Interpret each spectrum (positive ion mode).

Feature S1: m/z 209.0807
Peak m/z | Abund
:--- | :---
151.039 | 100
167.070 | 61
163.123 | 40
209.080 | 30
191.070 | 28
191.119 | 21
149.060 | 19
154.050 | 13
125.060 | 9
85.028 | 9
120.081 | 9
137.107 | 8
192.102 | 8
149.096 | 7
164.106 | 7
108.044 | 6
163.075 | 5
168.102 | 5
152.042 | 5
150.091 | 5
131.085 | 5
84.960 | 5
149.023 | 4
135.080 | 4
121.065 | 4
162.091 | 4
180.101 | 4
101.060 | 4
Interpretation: Ion C11H13O4+, likely [M+H]+ of C11H12O4; structure open. Retention time: 3.3 min.
Peak assignments: m/z 85.028 C4H5O2+ loss of C7H8O2; m/z 121.065 C8H9O+ loss of C3H4O3; m/z 125.060 C7H9O2+ loss of C4H4O2; m/z 131.085 C10H11+ loss of CH2O4; m/z 135.080 C9H11O+ loss of C2H2O3; m/z 149.023 C8H5O3+ loss of C3H8O; m/z 149.060 C9H9O2+ loss of C2H4O2; m/z 151.039 C8H7O3+ loss of C3H6O; m/z 163.075 C10H11O2+ loss of CH2O2; m/z 167.070 C9H11O3+ loss of C2H2O; m/z 191.070 C11H11O3+ loss of H2O; m/z 209.080 C11H13O4+ (precursor)

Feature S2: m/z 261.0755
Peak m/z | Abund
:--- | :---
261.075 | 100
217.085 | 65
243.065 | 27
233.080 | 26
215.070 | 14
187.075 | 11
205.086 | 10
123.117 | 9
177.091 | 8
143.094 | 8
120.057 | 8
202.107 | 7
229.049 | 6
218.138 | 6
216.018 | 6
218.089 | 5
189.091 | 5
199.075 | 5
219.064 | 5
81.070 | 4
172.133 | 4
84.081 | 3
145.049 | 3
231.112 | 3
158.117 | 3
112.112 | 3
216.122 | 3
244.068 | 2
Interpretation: The ion is C14H13O5+. Retention time: 3.4 min.
Peak assignments: m/z 81.070 C6H9+ loss of C8H4O5; m/z 120.057 C8H8O+•; m/z 145.049 C6H9O4+ loss of C8H4O; m/z 177.091 C11H13O2+ loss of C3O3; m/z 187.075 C12H11O2+ loss of C2H2O3; m/z 189.091 C12H13O2+ loss of C2O3; m/z 199.075 C13H11O2+ loss of CH2O3; m/z 205.086 C12H13O3+ loss of C2O2; m/z 215.070 C13H11O3+ loss of CH2O2; m/z 217.085 C13H13O3+ loss of CO2; m/z 229.049 C13H9O4+ loss of CH4O; m/z 233.080 C13H13O4+ loss of CO; m/z 243.065 C14H11O4+ loss of H2O; m/z 261.075 C14H13O5+ (precursor)

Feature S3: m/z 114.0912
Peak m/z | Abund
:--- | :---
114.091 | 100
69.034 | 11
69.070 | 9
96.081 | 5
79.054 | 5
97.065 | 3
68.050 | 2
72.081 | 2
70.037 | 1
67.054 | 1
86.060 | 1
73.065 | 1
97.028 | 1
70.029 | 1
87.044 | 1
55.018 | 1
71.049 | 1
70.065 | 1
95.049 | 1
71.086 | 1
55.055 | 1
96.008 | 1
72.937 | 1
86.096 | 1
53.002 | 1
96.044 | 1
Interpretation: The ion is C6H12NO+. Retention time: 3.3 min.
Peak assignments: m/z 53.002 C3HO+ loss of C3H11N; m/z 55.018 C3H3O+ loss of C3H9N; m/z 55.055 C4H7+ loss of C2H5NO; m/z 67.054 C5H7+ loss of CH5NO; m/z 68.050 C4H6N+ loss of C2H6O; m/z 69.034 C4H5O+ loss of C2H7N; m/z 69.070 C5H9+ loss of CH3NO; m/z 70.029 C3H4NO+ loss of C3H8; m/z 70.065 C4H8N+ loss of C2H4O; m/z 71.049 C4H7O+ loss of C2H5N; m/z 71.086 C5H11+ loss of HNCO; m/z 72.081 C4H10N+ loss of C2H2O; m/z 73.065 C4H9O+ loss of C2H3N; m/z 79.054 C6H7+ loss of H2O + NH3; m/z 86.060 C4H8NO+ loss of C2H4; m/z 86.096 C5H12N+ loss of CO; m/z 96.081 C6H10N+ loss of H2O; m/z 97.065 C6H9O+ loss of NH3; m/z 114.091 C6H12NO+ (precursor)

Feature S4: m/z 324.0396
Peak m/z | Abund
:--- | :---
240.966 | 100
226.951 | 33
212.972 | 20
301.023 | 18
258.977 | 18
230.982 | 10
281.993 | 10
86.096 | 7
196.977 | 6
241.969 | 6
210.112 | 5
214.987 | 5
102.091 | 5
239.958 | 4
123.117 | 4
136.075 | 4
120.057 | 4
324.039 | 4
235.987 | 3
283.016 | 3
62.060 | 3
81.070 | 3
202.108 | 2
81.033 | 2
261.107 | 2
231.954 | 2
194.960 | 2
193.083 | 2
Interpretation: Unassigned. Retention time: 3.4 min.

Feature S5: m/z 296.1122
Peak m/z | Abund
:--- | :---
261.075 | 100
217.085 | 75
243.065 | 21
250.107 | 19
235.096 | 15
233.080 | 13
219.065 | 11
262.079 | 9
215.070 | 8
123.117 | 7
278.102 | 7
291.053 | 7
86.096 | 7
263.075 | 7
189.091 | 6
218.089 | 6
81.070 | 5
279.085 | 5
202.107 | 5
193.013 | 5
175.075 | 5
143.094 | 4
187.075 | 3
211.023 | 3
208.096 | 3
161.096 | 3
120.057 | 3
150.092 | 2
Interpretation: The ion is C14H18NO6+. Retention time: 3.5 min.
Peak assignments: m/z 81.070 C6H9+; m/z 123.117 C9H15+ loss of C5H3NO6; m/z 175.075 C11H11O2+ loss of C3H7NO4; m/z 189.091 C12H13O2+ loss of C2H5NO4; m/z 193.013 C9H5O5+ loss of C5H13NO; m/z 215.070 C13H11O3+ loss of CH7NO3; m/z 217.085 C13H13O3+ loss of CH5NO3; m/z 219.065 C12H11O4+ loss of C2H7NO2; m/z 233.080 C13H13O4+ loss of CH5NO2; m/z 235.096 C13H15O4+ loss of CH3NO2; m/z 243.065 C14H11O4+ loss of 2 H2O + NH3; m/z 250.107 C13H16NO4+ loss of CH2O2; m/z 261.075 C14H13O5+ loss of H2O + NH3; m/z 278.102 C14H16NO5+ loss of H2O

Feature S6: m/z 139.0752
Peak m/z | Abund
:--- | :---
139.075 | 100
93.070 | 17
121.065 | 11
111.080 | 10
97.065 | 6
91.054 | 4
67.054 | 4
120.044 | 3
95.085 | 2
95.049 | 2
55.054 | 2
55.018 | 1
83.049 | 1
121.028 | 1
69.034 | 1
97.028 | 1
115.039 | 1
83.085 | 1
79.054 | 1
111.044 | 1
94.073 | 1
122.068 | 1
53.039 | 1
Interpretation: The ion is C8H11O2+. Retention time: 3.2 min.
Peak assignments: m/z 55.018 C3H3O+ loss of C5H8O; m/z 55.054 C4H7+ loss of C4H4O2; m/z 67.054 C5H7+ loss of C3H4O2; m/z 69.034 C4H5O+ loss of C4H6O; m/z 79.054 C6H7+ loss of C2H4O2; m/z 83.049 C5H7O+ loss of C3H4O; m/z 83.085 C6H11+ loss of C2O2; m/z 91.054 C7H7+ loss of CH4O2; m/z 93.070 C7H9+ loss of CH2O2; m/z 95.049 C6H7O+ loss of C2H4O; m/z 95.085 C7H11+ loss of CO2; m/z 97.028 C5H5O2+ loss of C3H6; m/z 97.065 C6H9O+ loss of C2H2O; m/z 111.044 C6H7O2+ loss of C2H4; m/z 111.080 C7H11O+ loss of CO; m/z 121.065 C8H9O+ loss of H2O; m/z 139.075 C8H11O2+ (precursor)

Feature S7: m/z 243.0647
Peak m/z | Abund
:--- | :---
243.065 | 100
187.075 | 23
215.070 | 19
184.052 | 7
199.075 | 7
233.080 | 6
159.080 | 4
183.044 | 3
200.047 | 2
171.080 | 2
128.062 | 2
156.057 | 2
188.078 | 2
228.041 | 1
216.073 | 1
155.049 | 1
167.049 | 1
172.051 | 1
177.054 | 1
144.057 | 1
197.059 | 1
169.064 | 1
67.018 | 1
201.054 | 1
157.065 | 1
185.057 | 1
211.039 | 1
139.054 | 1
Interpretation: The ion is C14H11O4+. Retention time: 3.5 min.
Peak assignments: m/z 67.018 C4H3O+ loss of C10H8O3; m/z 155.049 C11H7O+ loss of C3H4O3; m/z 159.080 C11H11O+ loss of C3O3; m/z 167.049 C12H7O+ loss of C2H4O3; m/z 169.064 C12H9O+ loss of C2H2O3; m/z 171.080 C12H11O+ loss of C2O3; m/z 177.054 C10H9O3+ loss of C4H2O; m/z 183.044 C12H7O2+ loss of C2H4O2; m/z 184.052 C12H8O2+•; m/z 187.075 C12H11O2+ loss of C2O2; m/z 197.059 C13H9O2+ loss of CH2O2; m/z 199.075 C13H11O2+ loss of CO2; m/z 215.070 C13H11O3+ loss of CO; m/z 243.065 C14H11O4+ (precursor)

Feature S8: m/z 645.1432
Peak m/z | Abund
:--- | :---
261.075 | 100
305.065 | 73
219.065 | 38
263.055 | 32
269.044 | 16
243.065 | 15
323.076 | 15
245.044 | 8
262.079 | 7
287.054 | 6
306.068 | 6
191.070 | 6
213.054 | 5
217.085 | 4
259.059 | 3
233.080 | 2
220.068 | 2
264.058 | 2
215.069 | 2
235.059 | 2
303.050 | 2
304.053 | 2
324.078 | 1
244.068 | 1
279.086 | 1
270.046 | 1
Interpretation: The ion is C30H29O16+. Retention time: 3.6 min.
Peak assignments: m/z 191.070 C11H11O3+; m/z 213.054 C13H9O3+; m/z 219.065 C12H11O4+; m/z 243.065 C14H11O4+; m/z 245.044 C13H9O5+; m/z 261.075 C14H13O5+; m/z 263.055 C13H11O6+; m/z 269.044 C15H9O5+; m/z 287.054 C15H11O6+; m/z 305.065 C15H13O7+; m/z 323.076 C15H15O8+

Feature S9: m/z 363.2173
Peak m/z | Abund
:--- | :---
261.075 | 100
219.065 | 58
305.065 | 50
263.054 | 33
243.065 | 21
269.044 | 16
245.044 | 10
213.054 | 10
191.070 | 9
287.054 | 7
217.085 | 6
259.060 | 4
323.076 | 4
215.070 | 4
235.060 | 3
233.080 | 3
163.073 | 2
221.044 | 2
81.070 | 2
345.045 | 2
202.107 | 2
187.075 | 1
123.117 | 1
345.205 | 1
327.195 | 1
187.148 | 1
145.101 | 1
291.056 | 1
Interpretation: Unknown. Retention time: 3.5 min.

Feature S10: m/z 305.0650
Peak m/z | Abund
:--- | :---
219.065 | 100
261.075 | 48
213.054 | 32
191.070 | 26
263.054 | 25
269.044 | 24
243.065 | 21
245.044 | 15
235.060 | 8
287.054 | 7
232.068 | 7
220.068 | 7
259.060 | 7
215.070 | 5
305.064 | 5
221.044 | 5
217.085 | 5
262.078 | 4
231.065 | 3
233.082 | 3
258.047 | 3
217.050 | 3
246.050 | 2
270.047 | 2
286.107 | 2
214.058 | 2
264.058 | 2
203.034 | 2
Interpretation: The ion is C15H13O7+. Retention time: 3.5 min.
Peak assignments: m/z 191.070 C11H11O3+ loss of C4H2O4; m/z 213.054 C13H9O3+ loss of C2H4O4; m/z 215.070 C13H11O3+ loss of C2H2O4; m/z 217.085 C13H13O3+ loss of C2O4; m/z 219.065 C12H11O4+ loss of C3H2O3; m/z 221.044 C11H9O5+ loss of C4H4O2; m/z 235.060 C12H11O5+ loss of C3H2O2; m/z 243.065 C14H11O4+ loss of CH2O3; m/z 245.044 C13H9O5+ loss of C2H4O2; m/z 259.060 C14H11O5+ loss of CH2O2; m/z 261.075 C14H13O5+ loss of CO2; m/z 263.054 C13H11O6+ loss of C2H2O; m/z 269.044 C15H9O5+ loss of 2 H2O; m/z 287.054 C15H11O6+ loss of H2O; m/z 305.064 C15H13O7+ (precursor)

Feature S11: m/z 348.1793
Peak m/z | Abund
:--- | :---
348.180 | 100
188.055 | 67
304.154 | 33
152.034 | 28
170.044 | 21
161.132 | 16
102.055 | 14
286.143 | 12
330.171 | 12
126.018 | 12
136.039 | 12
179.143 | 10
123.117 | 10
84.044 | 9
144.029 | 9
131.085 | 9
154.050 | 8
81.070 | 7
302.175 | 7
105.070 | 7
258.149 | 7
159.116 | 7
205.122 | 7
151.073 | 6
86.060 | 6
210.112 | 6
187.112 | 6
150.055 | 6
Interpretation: Ion C19H26NO5+, likely [M+H]+ of C19H25NO5; structure open. Retention time: 3.4 min.
Peak assignments: m/z 81.070 C6H9+; m/z 84.044 C4H6NO+; m/z 86.060 C4H8NO+; m/z 102.055 C4H8NO2+; m/z 105.070 C8H9+; m/z 123.117 C9H15+; m/z 126.018 C5H4NO3+; m/z 131.085 C10H11+; m/z 136.039 C7H6NO2+; m/z 144.029 C5H6NO4+; m/z 150.055 C8H8NO2+ loss of C11H18O3; m/z 152.034 C7H6NO3+ loss of C12H20O2; m/z 154.050 C7H8NO3+ loss of C12H18O2; m/z 159.116 C12H15+ loss of C7H11NO5; m/z 161.132 C12H17+ loss of C7H9NO5; m/z 170.044 C7H8NO4+ loss of C12H18O; m/z 179.143 C12H19O+ loss of C7H7NO4; m/z 187.112 C13H15O+ loss of C6H11NO4; m/z 188.055 C7H10NO5+ loss of C12H16; m/z 205.122 C13H17O2+ loss of C6H9NO3; m/z 210.112 C11H16NO3+ loss of C8H10O2; m/z 258.149 C16H20NO2+ loss of C3H6O3; m/z 286.143 C17H20NO3+ loss of C2H6O2; m/z 302.175 C18H24NO3+ loss of CH2O2; m/z 304.154 C17H22NO4+ loss of C2H4O; m/z 330.171 C19H24NO4+ loss of H2O; m/z 348.180 C19H26NO5+ (precursor)

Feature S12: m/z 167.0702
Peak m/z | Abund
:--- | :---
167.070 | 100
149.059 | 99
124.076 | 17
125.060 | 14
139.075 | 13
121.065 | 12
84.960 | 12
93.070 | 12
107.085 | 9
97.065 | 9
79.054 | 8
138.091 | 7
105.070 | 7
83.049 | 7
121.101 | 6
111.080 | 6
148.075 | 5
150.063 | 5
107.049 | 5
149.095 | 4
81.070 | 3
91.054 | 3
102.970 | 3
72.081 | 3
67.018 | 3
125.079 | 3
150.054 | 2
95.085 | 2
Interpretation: The ion is C9H11O3+. Retention time: 3.2 min.
Peak assignments: m/z 79.054 C6H7+ loss of C3H4O3; m/z 83.049 C5H7O+ loss of C4H4O2; m/z 93.070 C7H9+ loss of C2H2O3; m/z 97.065 C6H9O+ loss of C3H2O2; m/z 105.070 C8H9+ loss of CH2O3; m/z 107.049 C7H7O+ loss of C2H4O2; m/z 111.080 C7H11O+ loss of C2O2; m/z 121.065 C8H9O+ loss of CH2O2; m/z 125.060 C7H9O2+ loss of C2H2O; m/z 139.075 C8H11O2+ loss of CO; m/z 149.059 C9H9O2+ loss of H2O; m/z 167.070 C9H11O3+ (precursor)

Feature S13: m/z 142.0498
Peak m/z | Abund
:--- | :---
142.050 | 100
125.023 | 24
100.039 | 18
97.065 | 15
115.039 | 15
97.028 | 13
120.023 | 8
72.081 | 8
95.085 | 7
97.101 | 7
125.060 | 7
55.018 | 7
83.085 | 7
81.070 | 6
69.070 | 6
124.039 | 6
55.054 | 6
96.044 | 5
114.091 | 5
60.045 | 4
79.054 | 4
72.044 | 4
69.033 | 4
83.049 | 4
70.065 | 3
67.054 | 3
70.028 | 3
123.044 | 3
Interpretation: The ion is C6H8NO3+. Retention time: 3.3 min.
Peak assignments: m/z 55.018 C3H3O+ loss of C3H5NO2; m/z 55.054 C4H7+ loss of C2HNO3; m/z 60.045 C2H6NO+ loss of C4H2O2; m/z 67.054 C5H7+ loss of CHNO3; m/z 69.033 C4H5O+ loss of C2H3NO2; m/z 70.028 C3H4NO+ loss of C3H4O2; m/z 70.065 C4H8N+ loss of C2O3; m/z 72.044 C3H6NO+ loss of C3H2O2; m/z 83.049 C5H7O+ loss of CHNO2; m/z 96.044 C5H6NO+ loss of CH2O2; m/z 97.028 C5H5O2+ loss of CH3NO; m/z 100.039 C4H6NO2+ loss of C2H2O; m/z 115.039 C5H7O3+ loss of HCN; m/z 124.039 C6H6NO2+ loss of H2O; m/z 125.023 C6H5O3+ loss of NH3; m/z 142.050 C6H8NO3+ (precursor)

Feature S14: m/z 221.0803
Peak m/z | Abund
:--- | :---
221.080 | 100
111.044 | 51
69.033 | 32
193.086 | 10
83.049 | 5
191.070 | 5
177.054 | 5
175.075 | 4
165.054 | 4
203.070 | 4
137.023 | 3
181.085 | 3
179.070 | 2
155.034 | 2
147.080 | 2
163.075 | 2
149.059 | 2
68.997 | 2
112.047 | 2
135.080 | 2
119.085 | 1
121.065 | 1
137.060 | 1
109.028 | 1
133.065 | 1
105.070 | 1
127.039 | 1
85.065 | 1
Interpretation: The ion is C12H13O4+. Retention time: 3.4 min.
Peak assignments: m/z 69.033 C4H5O+ loss of C8H8O3; m/z 83.049 C5H7O+ loss of C7H6O3; m/z 111.044 C6H7O2+ loss of C6H6O2; m/z 137.023 C7H5O3+ loss of C5H8O; m/z 165.054 C9H9O3+ loss of C3H4O; m/z 175.075 C11H11O2+ loss of CH2O2; m/z 177.054 C10H9O3+ loss of C2H4O; m/z 179.070 C10H11O3+ loss of C2H2O; m/z 191.070 C11H11O3+ loss of CH2O; m/z 193.086 C11H13O3+ loss of CO; m/z 203.070 C12H11O3+ loss of H2O; m/z 221.080 C12H13O4+ (precursor)

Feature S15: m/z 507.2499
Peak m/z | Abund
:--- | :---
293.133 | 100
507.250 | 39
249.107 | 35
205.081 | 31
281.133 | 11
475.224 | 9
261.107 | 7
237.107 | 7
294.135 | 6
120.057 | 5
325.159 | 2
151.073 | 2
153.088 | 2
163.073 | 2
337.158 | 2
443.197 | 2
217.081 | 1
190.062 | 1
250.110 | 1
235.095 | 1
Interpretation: Not annotated. Retention time: 3.4 min.

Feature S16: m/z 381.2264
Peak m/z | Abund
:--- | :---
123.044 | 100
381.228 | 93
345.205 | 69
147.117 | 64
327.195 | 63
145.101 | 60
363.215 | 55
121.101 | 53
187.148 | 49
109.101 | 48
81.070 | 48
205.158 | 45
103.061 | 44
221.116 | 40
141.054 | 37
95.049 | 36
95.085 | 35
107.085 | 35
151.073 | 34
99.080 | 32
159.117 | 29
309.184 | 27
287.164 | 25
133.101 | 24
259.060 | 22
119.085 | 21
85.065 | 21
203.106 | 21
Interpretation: The ion is C21H33O6+. Class: Prenol lipids. Retention time: 3.5 min.
Peak assignments: m/z 81.070 C6H9+; m/z 85.065 C5H9O+; m/z 95.049 C6H7O+; m/z 95.085 C7H11+; m/z 99.080 C6H11O+; m/z 107.085 C8H11+; m/z 109.101 C8H13+; m/z 119.085 C9H11+; m/z 121.101 C9H13+; m/z 123.044 C7H7O2+; m/z 133.101 C10H13+; m/z 141.054 C7H9O3+; m/z 145.101 C11H13+; m/z 147.117 C11H15+; m/z 159.117 C12H15+; m/z 187.148 C14H19+ loss of C7H14O6; m/z 203.106 C13H15O2+ loss of C8H18O4; m/z 205.158 C14H21O+ loss of C7H12O5; m/z 221.116 C13H17O3+ loss of C8H16O3; m/z 287.164 C18H23O3+ loss of C3H10O3; m/z 309.184 C21H25O2+ loss of H8O4; m/z 327.195 C21H27O3+ loss of 3 H2O; m/z 345.205 C21H29O4+ loss of 2 H2O; m/z 363.215 C21H31O5+ loss of H2O; m/z 381.228 C21H33O6+ (precursor)

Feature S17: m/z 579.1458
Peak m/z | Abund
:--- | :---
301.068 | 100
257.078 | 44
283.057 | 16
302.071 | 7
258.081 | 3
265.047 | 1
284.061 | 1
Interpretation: The ion is C28H28NaO12+. Retention time: 3.5 min.
Peak assignments: m/z 257.078 C13H14NaO4+; m/z 283.057 C14H12NaO5+; m/z 301.068 C14H14NaO6+

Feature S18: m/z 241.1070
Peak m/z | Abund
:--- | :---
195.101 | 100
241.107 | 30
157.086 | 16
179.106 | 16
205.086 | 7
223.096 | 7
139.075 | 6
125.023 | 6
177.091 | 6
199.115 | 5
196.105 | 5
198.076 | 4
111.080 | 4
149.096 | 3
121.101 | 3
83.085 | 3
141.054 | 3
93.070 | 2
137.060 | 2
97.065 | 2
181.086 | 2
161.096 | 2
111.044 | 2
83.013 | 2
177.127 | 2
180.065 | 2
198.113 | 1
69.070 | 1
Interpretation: Ion C12H17O5+, likely [M+H]+ of C12H16O5; structure open. Retention time: 3.3 min.
Peak assignments: m/z 125.023 C6H5O3+ loss of C6H12O2; m/z 139.075 C8H11O2+ loss of C4H6O3; m/z 157.086 C8H13O3+ loss of C4H4O2; m/z 177.091 C11H13O2+ loss of CH2O2 + H2O; m/z 179.106 C11H15O2+ loss of CH2O3; m/z 195.101 C11H15O3+ loss of CH2O2; m/z 205.086 C12H13O3+ loss of 2 H2O; m/z 223.096 C12H15O4+ loss of H2O; m/z 241.107 C12H17O5+ (precursor)

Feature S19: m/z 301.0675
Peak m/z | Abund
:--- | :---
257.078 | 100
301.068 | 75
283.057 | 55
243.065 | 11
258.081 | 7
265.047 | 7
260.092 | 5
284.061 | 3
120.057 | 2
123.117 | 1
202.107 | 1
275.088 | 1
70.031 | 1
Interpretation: Ion C14H14NaO6+, likely [M+Na]+ of C14H14O6; structure open. Retention time: 3.5 min.
Peak assignments: m/z 243.065 C14H11O4+ loss of H3NaO2; m/z 257.078 C13H14NaO4+ loss of CO2; m/z 283.057 C14H12NaO5+ loss of H2O; m/z 301.068 C14H14NaO6+ (precursor)
Chance of each structure for C14H14O6 [M+Na]+: Alternarienonic acid, COc1cc(O)c(C(=O)O)c(C2=C(C)CC(O)C2=O)c1: 0.12; COc1cc(O)c2c(c1)C(C(=O)O)=C(C)CC(O)C2=O: 0.03; not listed: 0.85

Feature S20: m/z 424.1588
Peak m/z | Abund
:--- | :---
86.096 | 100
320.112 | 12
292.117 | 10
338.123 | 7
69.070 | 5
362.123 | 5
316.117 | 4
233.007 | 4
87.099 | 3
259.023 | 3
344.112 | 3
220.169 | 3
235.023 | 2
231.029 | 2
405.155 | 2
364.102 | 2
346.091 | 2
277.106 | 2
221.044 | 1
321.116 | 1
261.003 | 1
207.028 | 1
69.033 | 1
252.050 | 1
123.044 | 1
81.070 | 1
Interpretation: Ion C20H26NO9+, likely [M+H]+ of C20H25NO9; structure open. Retention time: 3.4 min.
Peak assignments: m/z 69.070 C5H9+; m/z 86.096 C5H12N+; m/z 292.117 C15H18NO5+ loss of C5H8O4; m/z 320.112 C16H18NO6+ loss of C4H8O3; m/z 338.123 C16H20NO7+ loss of C4H6O2; m/z 362.123 C18H20NO7+ loss of C2H6O2

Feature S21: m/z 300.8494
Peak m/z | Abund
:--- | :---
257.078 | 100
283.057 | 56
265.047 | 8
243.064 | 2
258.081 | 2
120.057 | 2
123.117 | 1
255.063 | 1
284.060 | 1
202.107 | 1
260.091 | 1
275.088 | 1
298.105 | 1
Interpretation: No annotation. Retention time: 3.5 min.

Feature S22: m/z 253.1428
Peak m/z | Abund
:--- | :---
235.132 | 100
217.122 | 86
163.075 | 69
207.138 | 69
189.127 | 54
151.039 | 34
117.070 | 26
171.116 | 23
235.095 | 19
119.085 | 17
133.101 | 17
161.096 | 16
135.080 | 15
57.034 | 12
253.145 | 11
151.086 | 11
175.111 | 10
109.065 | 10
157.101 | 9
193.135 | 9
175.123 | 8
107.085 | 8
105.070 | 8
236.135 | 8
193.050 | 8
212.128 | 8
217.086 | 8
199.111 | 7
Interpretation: Ion C14H21O4+, likely [M+H]+ of C14H20O4; structure open. Retention time: 3.5 min.
Peak assignments: m/z 57.034 C3H5O+ loss of C11H16O3; m/z 105.070 C8H9+ loss of C6H12O4; m/z 107.085 C8H11+ loss of C6H10O4; m/z 109.065 C7H9O+ loss of C7H12O3; m/z 117.070 C9H9+ loss of C5H12O4; m/z 119.085 C9H11+ loss of C5H10O4; m/z 133.101 C10H13+ loss of C4H8O4; m/z 135.080 C9H11O+ loss of C5H10O3; m/z 151.039 C8H7O3+ loss of C6H14O; m/z 157.101 C12H13+ loss of C2H8O4; m/z 161.096 C11H13O+ loss of C3H8O3; m/z 163.075 C10H11O2+ loss of C4H10O2; m/z 171.116 C13H15+ loss of CH6O4; m/z 175.111 C12H15O+ loss of C2H6O3; m/z 189.127 C13H17O+ loss of CH2O2 + H2O; m/z 199.111 C14H15O+ loss of 3 H2O; m/z 207.138 C13H19O2+ loss of CH2O2; m/z 217.122 C14H17O2+ loss of 2 H2O; m/z 235.132 C14H19O3+ loss of H2O; m/z 253.145 C14H21O4+ (precursor)

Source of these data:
Species: Alternaria
Instrument: Q Exactive
Study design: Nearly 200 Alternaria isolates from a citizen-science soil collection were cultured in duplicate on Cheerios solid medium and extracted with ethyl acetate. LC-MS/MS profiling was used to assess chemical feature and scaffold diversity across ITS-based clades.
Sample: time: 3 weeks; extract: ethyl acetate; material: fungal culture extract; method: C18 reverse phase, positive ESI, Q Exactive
Study: Chemical and Genetic Fungal Diversity
